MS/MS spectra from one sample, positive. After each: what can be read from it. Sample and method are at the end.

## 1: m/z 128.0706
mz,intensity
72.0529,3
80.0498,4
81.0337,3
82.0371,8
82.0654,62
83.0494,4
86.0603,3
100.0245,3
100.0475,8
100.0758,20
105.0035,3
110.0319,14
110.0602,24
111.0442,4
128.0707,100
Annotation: Composition C6H10NO2+; not identified further. tR 0.7 min.
Peaks: 80.0498 = C5H6N+ | 81.0337 = C5H5O+ | 82.0654 = C5H8N+ | 83.0494 = C5H7O+ | 86.0603 = C4H8NO+ | 100.0758 = C5H10NO+ | 110.0602 = C6H8NO+ | 111.0442 = C6H7O2+ | 128.0707 = precursor

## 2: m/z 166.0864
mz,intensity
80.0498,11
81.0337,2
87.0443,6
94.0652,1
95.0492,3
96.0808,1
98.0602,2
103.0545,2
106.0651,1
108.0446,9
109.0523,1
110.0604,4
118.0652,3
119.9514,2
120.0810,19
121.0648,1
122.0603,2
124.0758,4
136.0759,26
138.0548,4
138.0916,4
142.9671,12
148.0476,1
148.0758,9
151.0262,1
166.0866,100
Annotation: Composition C9H12NO2+; not identified further. tR 0.7 min.
Peaks: 80.0498 = C5H6N+ | 81.0337 = C5H5O+ | 87.0443 = C4H7O2+ | 94.0652 = C6H8N+ | 95.0492 = C6H7O+ | 96.0808 = C6H10N+ | 98.0602 = C5H8NO+ | 103.0545 = C8H7+ | 106.0651 = C7H8N+ | 108.0446 = C6H6NO+ | 110.0604 = C6H8NO+ | 118.0652 = C8H8N+ | 120.0810 = C8H10N+ | 121.0648 = C8H9O+ | 122.0603 = C7H8NO+ | 124.0758 = C7H10NO+ | 136.0759 = C8H10NO+ | 138.0548 = C7H8NO2+ | 138.0916 = C8H12NO+ | 148.0758 = C9H10NO+ | 166.0866 = precursor

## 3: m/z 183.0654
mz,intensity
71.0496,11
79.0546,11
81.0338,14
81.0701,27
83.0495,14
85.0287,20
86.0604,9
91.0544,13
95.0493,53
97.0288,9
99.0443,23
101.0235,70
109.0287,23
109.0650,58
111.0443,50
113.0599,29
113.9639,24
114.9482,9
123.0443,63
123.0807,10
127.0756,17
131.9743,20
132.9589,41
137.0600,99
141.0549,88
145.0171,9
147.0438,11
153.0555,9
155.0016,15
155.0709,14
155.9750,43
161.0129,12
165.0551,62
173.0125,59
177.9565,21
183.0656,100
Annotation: Composition C9H11O4+; not identified further. tR 0.8 min.
Peaks: 71.0496 = C4H7O+ | 79.0546 = C6H7+ | 81.0338 = C5H5O+ | 81.0701 = C6H9+ | 83.0495 = C5H7O+ | 85.0287 = C4H5O2+ | 91.0544 = C7H7+ | 95.0493 = C6H7O+ | 97.0288 = C5H5O2+ | 99.0443 = C5H7O2+ | 101.0235 = C4H5O3+ | 109.0287 = C6H5O2+ | 109.0650 = C7H9O+ | 111.0443 = C6H7O2+ | 113.0599 = C6H9O2+ | 123.0443 = C7H7O2+ | 127.0756 = C7H11O2+ | 137.0600 = C8H9O2+ | 141.0549 = C7H9O3+ | 147.0438 = C9H7O2+ | 153.0555 = C8H9O3+ | 155.0709 = C8H11O3+ | 165.0551 = C9H9O3+ | 183.0656 = precursor

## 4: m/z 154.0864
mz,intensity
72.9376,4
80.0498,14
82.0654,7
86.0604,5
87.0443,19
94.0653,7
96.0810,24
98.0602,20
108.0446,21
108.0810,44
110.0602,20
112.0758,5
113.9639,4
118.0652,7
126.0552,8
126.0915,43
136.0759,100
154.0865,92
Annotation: Composition C8H12NO2+; not identified further. tR 0.8 min.
Peaks: 80.0498 = C5H6N+ | 82.0654 = C5H8N+ | 86.0604 = C4H8NO+ | 87.0443 = C4H7O2+ | 94.0653 = C6H8N+ | 96.0810 = C6H10N+ | 98.0602 = C5H8NO+ | 108.0446 = C6H6NO+ | 108.0810 = C7H10N+ | 110.0602 = C6H8NO+ | 112.0758 = C6H10NO+ | 118.0652 = C8H8N+ | 126.0552 = C6H8NO2+ | 126.0915 = C7H12NO+ | 136.0759 = C8H10NO+ | 154.0865 = precursor

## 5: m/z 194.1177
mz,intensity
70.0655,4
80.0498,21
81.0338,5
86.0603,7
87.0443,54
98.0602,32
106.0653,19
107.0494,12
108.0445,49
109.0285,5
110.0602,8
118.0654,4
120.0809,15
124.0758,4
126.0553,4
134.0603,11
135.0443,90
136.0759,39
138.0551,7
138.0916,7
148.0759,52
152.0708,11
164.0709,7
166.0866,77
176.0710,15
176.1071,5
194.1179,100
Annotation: Likely formula C11H15NO2 ([M+H]+, ion C11H16NO2+). tR 0.8 min.
Structure candidates, most likely first: isoproterenol, CC(C)NCC(O)c1ccc(O)c(O)c1 as [M+H-H2O]+ (0.05) | 2-phenyl-2-(propylamino)acetic acid, CCCNC(C(=O)O)c1ccccc1 as [M+H]+ (0.05) | 2-phenyl-2-(propan-2-ylamino)acetic acid, CC(C)NC(C(=O)O)c1ccccc1 as [M+H]+ (0.03) | other (0.87)
Peaks: 70.0655 = C4H8N+ | 80.0498 = C5H6N+ | 81.0338 = C5H5O+ | 86.0603 = C4H8NO+ | 87.0443 = C4H7O2+ | 98.0602 = C5H8NO+ | 106.0653 = C7H8N+ | 107.0494 = C7H7O+ | 108.0445 = C6H6NO+ | 109.0285 = C6H5O2+ | 110.0602 = C6H8NO+ | 118.0654 = C8H8N+ | 120.0809 = C8H10N+ | 124.0758 = C7H10NO+ | 126.0553 = C6H8NO2+ | 134.0603 = C8H8NO+ | 135.0443 = C8H7O2+ | 136.0759 = C8H10NO+ | 138.0551 = C7H8NO2+ | 138.0916 = C8H12NO+ | 148.0759 = C9H10NO+ | 152.0708 = C8H10NO2+ | 164.0709 = C9H10NO2+ | 166.0866 = C9H12NO2+ | 176.1071 = C11H14NO+ | 194.1179 = precursor

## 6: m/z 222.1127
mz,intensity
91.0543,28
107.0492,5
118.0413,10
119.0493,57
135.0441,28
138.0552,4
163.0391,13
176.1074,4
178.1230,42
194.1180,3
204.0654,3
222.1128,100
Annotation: Composition C12H16NO3+; not identified further. tR 0.9 min.
Peaks: 91.0543 = C7H7+ | 107.0492 = C7H7O+ | 118.0413 = C8H6O+• | 119.0493 = C8H7O+ | 135.0441 = C8H7O2+ | 138.0552 = C7H8NO2+ | 163.0391 = C9H7O3+ | 176.1074 = C11H14NO+ | 178.1230 = C11H16NO+ | 194.1180 = C11H16NO2+ | 222.1128 = precursor

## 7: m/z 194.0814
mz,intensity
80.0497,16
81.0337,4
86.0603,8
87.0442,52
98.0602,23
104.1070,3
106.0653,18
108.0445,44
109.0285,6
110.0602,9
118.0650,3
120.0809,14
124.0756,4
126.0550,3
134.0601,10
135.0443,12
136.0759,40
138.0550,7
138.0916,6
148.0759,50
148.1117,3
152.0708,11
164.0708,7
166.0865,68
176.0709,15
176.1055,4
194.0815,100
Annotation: Composition C10H12NO3+; not identified further. tR 0.9 min.
Peaks: 80.0497 = C5H6N+ | 81.0337 = C5H5O+ | 86.0603 = C4H8NO+ | 87.0442 = C4H7O2+ | 98.0602 = C5H8NO+ | 106.0653 = C7H8N+ | 108.0445 = C6H6NO+ | 109.0285 = C6H5O2+ | 110.0602 = C6H8NO+ | 118.0650 = C8H8N+ | 120.0809 = C8H10N+ | 124.0756 = C7H10NO+ | 126.0550 = C6H8NO2+ | 134.0601 = C8H8NO+ | 135.0443 = C8H7O2+ | 136.0759 = C8H10NO+ | 138.0550 = C7H8NO2+ | 138.0916 = C8H12NO+ | 148.0759 = C9H10NO+ | 152.0708 = C8H10NO2+ | 164.0708 = C9H10NO2+ | 166.0865 = C9H12NO2+ | 176.0709 = C10H10NO2+ | 194.0815 = precursor

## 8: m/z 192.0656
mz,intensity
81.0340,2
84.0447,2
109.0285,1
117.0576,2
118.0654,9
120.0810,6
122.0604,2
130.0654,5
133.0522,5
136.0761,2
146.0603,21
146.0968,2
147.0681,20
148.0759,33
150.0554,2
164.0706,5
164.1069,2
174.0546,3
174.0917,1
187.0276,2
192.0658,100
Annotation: Likely formula C10H9NO3 ([M+H]+, ion C10H10NO3+). tR 0.9 min.
Peaks: 81.0340 = C5H5O+ | 84.0447 = C4H6NO+ | 109.0285 = C6H5O2+ | 118.0654 = C8H8N+ | 120.0810 = C8H10N+ | 122.0604 = C7H8NO+ | 130.0654 = C9H8N+ | 133.0522 = C8H7NO+• | 136.0761 = C8H10NO+ | 146.0603 = C9H8NO+ | 147.0681 = C9H9NO+• | 148.0759 = C9H10NO+ | 150.0554 = C8H8NO2+ | 164.0706 = C9H10NO2+ | 174.0546 = C10H8NO2+ | 192.0658 = precursor

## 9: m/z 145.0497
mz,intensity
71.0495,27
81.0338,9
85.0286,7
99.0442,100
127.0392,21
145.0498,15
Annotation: Composition C6H9O4+; not identified further. tR 1.0 min.
Peaks: 71.0495 = C4H7O+ | 81.0338 = C5H5O+ | 85.0286 = C4H5O2+ | 99.0442 = C5H7O2+ | 127.0392 = C6H7O3+ | 145.0498 = precursor

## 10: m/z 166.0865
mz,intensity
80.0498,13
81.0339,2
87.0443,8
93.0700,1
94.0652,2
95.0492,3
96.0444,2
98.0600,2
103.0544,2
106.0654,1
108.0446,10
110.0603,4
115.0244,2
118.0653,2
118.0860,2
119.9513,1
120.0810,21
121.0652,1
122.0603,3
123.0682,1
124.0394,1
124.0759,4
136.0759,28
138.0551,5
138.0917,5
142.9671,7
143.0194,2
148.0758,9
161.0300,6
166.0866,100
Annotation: Composition C9H12NO2+; not identified further. tR 1.0 min.
Peaks: 80.0498 = C5H6N+ | 81.0339 = C5H5O+ | 87.0443 = C4H7O2+ | 93.0700 = C7H9+ | 94.0652 = C6H8N+ | 95.0492 = C6H7O+ | 96.0444 = C5H6NO+ | 98.0600 = C5H8NO+ | 103.0544 = C8H7+ | 106.0654 = C7H8N+ | 108.0446 = C6H6NO+ | 110.0603 = C6H8NO+ | 118.0653 = C8H8N+ | 120.0810 = C8H10N+ | 121.0652 = C8H9O+ | 122.0603 = C7H8NO+ | 124.0394 = C6H6NO2+ | 124.0759 = C7H10NO+ | 136.0759 = C8H10NO+ | 138.0551 = C7H8NO2+ | 138.0917 = C8H12NO+ | 148.0758 = C9H10NO+ | 166.0866 = precursor

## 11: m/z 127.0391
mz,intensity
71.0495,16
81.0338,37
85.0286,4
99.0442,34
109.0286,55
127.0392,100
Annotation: Composition C6H7O3+; not identified further. tR 1.0 min.
Peaks: 71.0495 = C4H7O+ | 81.0338 = C5H5O+ | 85.0286 = C4H5O2+ | 99.0442 = C5H7O2+ | 109.0286 = C6H5O2+ | 127.0392 = precursor

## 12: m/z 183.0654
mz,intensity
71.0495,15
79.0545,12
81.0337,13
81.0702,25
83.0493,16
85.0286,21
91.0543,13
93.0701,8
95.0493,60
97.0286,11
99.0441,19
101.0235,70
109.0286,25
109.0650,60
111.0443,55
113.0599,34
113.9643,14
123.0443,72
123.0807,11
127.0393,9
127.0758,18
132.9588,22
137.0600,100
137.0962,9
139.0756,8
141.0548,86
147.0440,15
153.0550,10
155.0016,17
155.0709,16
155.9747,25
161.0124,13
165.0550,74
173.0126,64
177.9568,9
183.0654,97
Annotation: Composition C9H11O4+; not identified further. tR 1.0 min.
Peaks: 71.0495 = C4H7O+ | 79.0545 = C6H7+ | 81.0337 = C5H5O+ | 81.0702 = C6H9+ | 83.0493 = C5H7O+ | 85.0286 = C4H5O2+ | 91.0543 = C7H7+ | 93.0701 = C7H9+ | 95.0493 = C6H7O+ | 97.0286 = C5H5O2+ | 99.0441 = C5H7O2+ | 101.0235 = C4H5O3+ | 109.0286 = C6H5O2+ | 109.0650 = C7H9O+ | 111.0443 = C6H7O2+ | 113.0599 = C6H9O2+ | 123.0443 = C7H7O2+ | 127.0393 = C6H7O3+ | 127.0758 = C7H11O2+ | 137.0600 = C8H9O2+ | 139.0756 = C8H11O2+ | 141.0548 = C7H9O3+ | 147.0440 = C9H7O2+ | 153.0550 = C8H9O3+ | 155.0709 = C8H11O3+ | 165.0550 = C9H9O3+ | 183.0654 = precursor

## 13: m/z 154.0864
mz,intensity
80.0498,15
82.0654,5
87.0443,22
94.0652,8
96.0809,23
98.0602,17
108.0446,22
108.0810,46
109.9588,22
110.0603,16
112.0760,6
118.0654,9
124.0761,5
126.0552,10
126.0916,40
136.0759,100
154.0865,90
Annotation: Composition C8H12NO2+; not identified further. tR 1.0 min.
Peaks: 80.0498 = C5H6N+ | 82.0654 = C5H8N+ | 87.0443 = C4H7O2+ | 94.0652 = C6H8N+ | 96.0809 = C6H10N+ | 98.0602 = C5H8NO+ | 108.0446 = C6H6NO+ | 108.0810 = C7H10N+ | 110.0603 = C6H8NO+ | 112.0760 = C6H10NO+ | 118.0654 = C8H8N+ | 124.0761 = C7H10NO+ | 126.0552 = C6H8NO2+ | 126.0916 = C7H12NO+ | 136.0759 = C8H10NO+ | 154.0865 = precursor

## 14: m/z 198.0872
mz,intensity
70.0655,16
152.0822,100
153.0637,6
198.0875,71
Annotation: Composition C8H12N3O3+; not identified further. Class: Carboxylic acids and derivatives. tR 1.1 min.
Peaks: 70.0655 = C4H8N+ | 152.0822 = C7H10N3O+ | 198.0875 = precursor

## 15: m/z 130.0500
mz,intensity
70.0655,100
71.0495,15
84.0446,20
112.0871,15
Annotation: Composition C5H8NO3+; not identified further. tR 1.1 min.
Structure candidates, most likely first: Pyroglutamic acid, O=C1CCC(C(=O)O)N1 as [M+H]+ (0.37) | glutamic acid, NC(CCC(=O)O)C(=O)O as [M+H-H2O]+ (0.09) | 4-Oxoproline, O=C1CNC(C(=O)O)C1 as [M+H]+ (0.04) | other (0.50)
Peaks: 71.0495 = C4H7O+ | 84.0446 = C4H6NO+

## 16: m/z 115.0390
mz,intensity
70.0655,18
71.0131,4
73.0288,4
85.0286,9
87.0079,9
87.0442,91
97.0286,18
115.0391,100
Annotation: The ion is best explained as C5H7O3+. tR 1.2 min.
Peaks: 71.0131 = C3H3O2+ | 73.0288 = C3H5O2+ | 85.0286 = C4H5O2+ | 87.0079 = C3H3O3+ | 87.0442 = C4H7O2+ | 97.0286 = C5H5O2+ | 115.0391 = precursor

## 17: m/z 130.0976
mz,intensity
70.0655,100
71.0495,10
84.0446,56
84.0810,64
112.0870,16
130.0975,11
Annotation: Composition C5H12N3O+; not identified further. tR 1.2 min.
Peaks: 70.0655 = C4H8N+ | 71.0495 = C4H7O+ | 84.0446 = C4H6NO+ | 112.0870 = C5H10N3+ | 130.0975 = precursor

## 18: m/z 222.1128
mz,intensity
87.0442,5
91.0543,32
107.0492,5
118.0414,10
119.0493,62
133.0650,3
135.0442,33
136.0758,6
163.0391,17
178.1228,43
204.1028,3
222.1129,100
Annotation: Composition C12H16NO3+; not identified further. tR 1.2 min.
Peaks: 87.0442 = C4H7O2+ | 91.0543 = C7H7+ | 107.0492 = C7H7O+ | 118.0414 = C8H6O+• | 119.0493 = C8H7O+ | 133.0650 = C9H9O+ | 135.0442 = C8H7O2+ | 136.0758 = C8H10NO+ | 163.0391 = C9H7O3+ | 178.1228 = C11H16NO+ | 204.1028 = C12H14NO2+ | 222.1129 = precursor

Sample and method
Organism or sample type: Solanum lycopersicum
Mass spectrometer: Q Exactive
Study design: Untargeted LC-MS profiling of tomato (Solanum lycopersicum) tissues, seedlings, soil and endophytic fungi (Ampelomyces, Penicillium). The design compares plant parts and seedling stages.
Material: Seed
Extract: methanol-water (1:1)
Method: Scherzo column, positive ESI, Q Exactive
Study: Tomato Endophyte Positive Mode
